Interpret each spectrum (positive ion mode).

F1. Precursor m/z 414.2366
70.072 [14%]
86.102 [8%]
130.055 [18%]
143.123 [19%]
147.081 [54%] C10H11O+
148.084 [4%]
183.153 [4%]
213.127 [10%] C15H17O+
227.107 [13%] C15H15O2+
244.133 [100%] C15H18NO2+
245.136 [12%]
ID: Ion C18H32N5O6+, likely [M+H]+ of C18H31N5O6; structure open. Likely class: Polypeptides. (p = 0.98). Elutes at 2.6 min.
Possible structures for C18H31N5O6 [M+H]+ (probability): CCC(C)C(NC(=O)CN)C(=O)N1CCCC1C(=O)NC(CCC(N)=O)C(=O)O (in silico): 0.11; CC(C)CC(NC(=O)CN)C(=O)N1CCCC1C(=O)NC(CCC(N)=O)C(=O)O (in silico): 0.05; something else: 0.84

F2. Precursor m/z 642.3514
70.072 [7%]
115.092 [11%]
118.092 [5%]
143.124 [5%]
198.129 [19%]
226.124 [79%]
227.127 [10%]
229.124 [5%]
244.135 [9%]
258.114 [7%]
355.167 [37%]
356.168 [8%]
357.181 [13%] C20H25N2O4+
375.193 [10%]
455.219 [15%] C25H31N2O6+
472.246 [100%]
473.249 [26%]
525.272 [6%]
ID: Ion C28H48N7O10+, likely [M+H]+ of C28H47N7O10; structure open. (p = 0.96). Elutes at 3.0 min.

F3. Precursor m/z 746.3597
70.072 [5%]
147.119 [5%] C11H15+
217.139 [36%]
218.142 [5%]
226.160 [10%]
244.171 [65%]
245.134 [5%]
245.174 [9%]
259.080 [12%]
292.134 [5%]
328.137 [5%]
356.132 [8%]
475.206 [9%]
488.292 [13%]
682.362 [50%]
683.365 [21%]
684.368 [5%]
746.360 [100%] precursor
ID: Ion C35H52N7O9S+, likely [M+H]+ of C35H51N7O9S; structure open. Likely class: Polypeptides. (p = 0.95). Elutes at 3.0 min.
Possible structures for C35H51N7O9S [M+H]+ (probability): CS(=O)CCC(NC(=O)C1CCC(=O)N1)C(=O)N1CCCC1C(=O)NC(Cc1ccccc1)C(=O)N1CCCC1C(=O)NC(CCCCN)C(=O)O (in silico): 0.20; something else: 0.80

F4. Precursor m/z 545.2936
70.072 [8%]
74.066 [5%]
86.102 [6%]
119.086 [21%] C9H11+
171.118 [7%] C13H15+
195.081 [11%] C14H11O+
199.112 [7%] C14H15O+
202.124 [8%] C13H16NO+
213.092 [12%] C14H13O2+
215.143 [93%] C15H19O+
216.146 [11%]
230.117 [100%] C14H16NO2+
231.120 [11%]
244.133 [5%] C15H18NO2+
298.179 [6%]
316.189 [23%]
331.164 [18%] C13H23N4O6+
527.284 [5%] C23H39N6O8+ loss of H2O
ID: Ion C23H41N6O9+, likely [M+H]+ of C23H40N6O9; structure open. Likely class: Carboxylic acids and derivatives. (p = 0.98). Elutes at 2.6 min.
Possible structures for C23H40N6O9 [M+H]+ (probability): CC(C)C(NC(=O)C1CCCN1C(=O)C(NC(=O)C(CCC(N)=O)NC(=O)C(N)C(C)O)C(C)O)C(=O)O (in silico): 0.22; something else: 0.78

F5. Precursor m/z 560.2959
70.072 [5%]
86.103 [5%]
203.107 [34%] C13H15O2+
204.110 [3%]
217.123 [100%] C14H17O2+
218.126 [11%]
231.102 [51%] C14H15O3+
232.105 [6%]
330.207 [5%] C20H28NO3+
344.186 [4%]
ID: Ion C24H42N5O10+, likely [M+H]+ of C24H41N5O10; structure open. Likely class: Polypeptides. (p = 0.99). Elutes at 2.8 min.
Possible structures for C24H41N5O10 [M+H]+ (probability): CCC(C)C(NC(=O)C(CCC(=O)O)NC(=O)C(N)C(C)O)C(=O)N1CCCC1C(=O)NC(C(=O)O)C(C)O (in silico): 0.10; CC(C)CC(NC(=O)C(CCC(=O)O)NC(=O)C(N)C(C)O)C(=O)N1CCCC1C(=O)NC(C(=O)O)C(C)O (in silico): 0.04; something else: 0.86

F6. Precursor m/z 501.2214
70.072 [14%]
84.051 [17%]
86.102 [11%]
102.062 [17%]
129.108 [10%]
130.056 [13%]
136.081 [11%]
147.080 [35%] C10H11O+
157.136 [16%]
197.134 [30%] C15H17+
203.106 [20%] C13H15O2+
215.143 [17%] C15H19O+
227.108 [11%] C15H15O2+
233.131 [21%]
241.085 [9%] C15H13O3+
244.104 [10%] C7H18NO8+
244.132 [100%] C15H18NO2+
259.095 [19%]
ID: Composition C21H33N4O10+; not identified further. This ion alone may not settle the call. (p = 0.94). Elutes at 1.6 min.

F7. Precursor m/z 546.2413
70.072 [7%]
102.060 [3%]
119.087 [3%]
181.065 [4%]
199.075 [10%] C13H11O2+
203.106 [100%] C13H15O2+
204.109 [11%]
215.143 [12%] C15H19O+
217.086 [15%] C13H13O3+
227.069 [11%]
230.117 [9%] C14H16NO2+
245.080 [36%]
246.082 [4%]
ID: Composition C22H36N5O11+; not identified further. (p = 0.91). Elutes at 2.4 min.

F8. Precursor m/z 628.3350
70.072 [5%]
127.092 [4%]
155.087 [19%]
186.129 [19%] C13H16N+
187.077 [7%]
197.134 [5%]
214.124 [6%]
243.139 [15%] C16H19O2+
244.136 [8%]
256.134 [7%]
261.150 [5%] C16H21O3+
284.129 [43%]
285.133 [7%]
302.140 [7%]
318.171 [7%]
397.214 [5%]
415.224 [100%]
416.227 [22%]
ID: Ion C27H46N7O10+, likely [M+H]+ of C27H45N7O10; structure open. (p = 0.97). Elutes at 3.0 min.
Possible structures for C27H45N7O10 [M+H]+ (probability): CCC(C)C(NC(=O)C(CCC(=O)O)NC(=O)CNC(=O)C1CCCN1C(=O)C(NC(=O)C(N)CC(N)=O)C(C)C)C(=O)O (in silico): 0.08; CC(C)CC(NC(=O)C(CCC(=O)O)NC(=O)CNC(=O)C1CCCN1C(=O)C(NC(=O)C(N)CC(N)=O)C(C)C)C(=O)O (in silico): 0.03; something else: 0.89

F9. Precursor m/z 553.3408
70.073 [14%]
167.088 [7%]
183.155 [16%]
184.114 [10%] C13H14N+
195.082 [8%]
211.150 [17%]
212.109 [42%] C14H14NO+
229.161 [100%] C16H21O+
230.119 [16%] C14H16NO2+
230.163 [14%]
245.119 [23%]
267.140 [7%]
309.152 [16%] C9H21N6O6+
325.193 [22%]
326.179 [10%]
343.203 [13%]
440.257 [21%] C25H34N3O4+
553.341 [31%] precursor
ID: Ion C26H45N6O7+, likely [M+H]+ of C26H44N6O7; structure open. (p = 0.98). Elutes at 3.2 min.

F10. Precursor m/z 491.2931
70.073 [11%]
136.082 [40%]
137.085 [4%]
183.156 [3%]
229.161 [100%] C16H21O+
230.164 [15%]
235.150 [16%] C18H19+
263.145 [5%] C19H19O+
ID: Composition C25H39N4O6+; not identified further. Likely class: Carboxylic acids and derivatives. (p = 0.99). Elutes at 3.2 min.

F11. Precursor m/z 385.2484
70.072 [22%]
86.103 [9%]
110.077 [7%]
127.092 [40%]
143.123 [4%]
155.087 [41%] C12H11+
156.090 [3%]
169.139 [7%]
171.118 [4%]
215.144 [100%] C15H19O+
216.147 [10%]
226.160 [4%]
255.138 [4%]
266.130 [4%]
272.165 [25%] C17H22NO2+
ID: Ion C18H33N4O5+, likely [M+H]+ of C18H32N4O5; structure open. Likely class: Polypeptides. (p = 0.90). Elutes at 2.8 min.
Possible structures for C18H32N4O5 [M+H]+ (probability): CC(C)CC(N)C(=O)NCC(=O)N1CCCC1C(=O)NC(C(=O)O)C(C)C (in silico): 0.09; CCC(C)C(N)C(=O)NCC(=O)N1CCCC1C(=O)NC(C(=O)O)C(C)C (in silico): 0.07; something else: 0.84

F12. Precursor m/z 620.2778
102.060 [24%]
148.065 [52%]
187.148 [37%] C14H19+
197.132 [75%] C15H17+
203.107 [26%] C13H15O2+
213.090 [29%] C14H13O2+
215.143 [38%] C15H19O+
231.101 [62%] C14H15O3+
241.085 [55%] C15H13O3+
259.096 [100%]
277.106 [34%]
326.174 [54%]
360.143 [24%] C14H22N3O8+
388.136 [24%] C15H22N3O9+
406.147 [23%] C15H24N3O10+
473.226 [22%]
540.007 [34%]
620.278 [28%] precursor
ID: Ion C25H42N5O13+, likely [M+H]+ of C25H41N5O13; structure open. Likely class: Polypeptides. (p = 0.99). Elutes at 1.1 min.

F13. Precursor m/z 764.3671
196.065 [11%]
217.138 [23%] C10H21N2OS+
226.159 [6%] C16H20N+
244.170 [50%] C16H22NO+
245.133 [6%]
245.172 [7%]
259.078 [7%]
277.089 [31%]
391.237 [5%]
488.289 [32%]
489.293 [9%]
493.214 [8%]
521.210 [10%]
682.358 [5%]
700.369 [32%]
701.372 [14%]
746.355 [6%] C35H52N7O9S+ loss of H2O
764.367 [100%] precursor
ID: Ion C35H54N7O10S+, likely [M+H]+ of C35H53N7O10S; structure open. (p = 0.95). Elutes at 2.8 min.

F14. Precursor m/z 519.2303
84.050 [16%]
86.102 [19%]
102.060 [27%]
130.054 [16%]
148.065 [25%]
170.121 [5%]
197.132 [43%] C15H17+
198.135 [6%]
213.090 [6%]
215.143 [100%] C15H19O+
216.146 [14%]
225.127 [13%] C16H17O+
241.085 [37%] C15H13O3+
243.137 [28%] C16H19O2+
259.096 [71%]
260.099 [9%]
277.106 [15%]
354.169 [5%] C16H24N3O6+
ID: Ion C21H35N4O11+, likely [M+H]+ of C21H34N4O11; structure open. Likely class: Polypeptides. (p = 0.95). Elutes at 1.7 min.
Possible structures for C21H34N4O11 [M+H]+ (probability): CC(C)CC(NC(=O)C(N)CCC(=O)O)C(=O)NC(CCC(=O)O)C(=O)NC(CCC(=O)O)C(=O)O (in silico): 0.15; something else: 0.85

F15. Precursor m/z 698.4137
70.072 [9%]
143.124 [8%]
171.118 [12%] C13H15+
183.155 [35%]
199.113 [8%]
211.149 [46%]
215.144 [11%] C15H19O+
217.123 [65%] C14H17O2+
244.134 [10%]
268.170 [23%]
294.186 [19%]
312.197 [100%]
313.199 [18%]
318.171 [43%]
383.234 [14%]
482.302 [26%]
528.308 [54%]
529.312 [18%]
ID: Ion C32H56N7O10+, likely [M+H]+ of C32H55N7O10; structure open. Likely class: Polypeptides. (p = 0.99). Elutes at 3.0 min.

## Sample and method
Organism or sample type: Staphylococcus aureus
MS platform: maXis
Preparation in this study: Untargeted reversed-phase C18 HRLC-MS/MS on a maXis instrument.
Medium: RPMI
Method: RP-C18 untargeted LC-MS/MS, maXis
Study: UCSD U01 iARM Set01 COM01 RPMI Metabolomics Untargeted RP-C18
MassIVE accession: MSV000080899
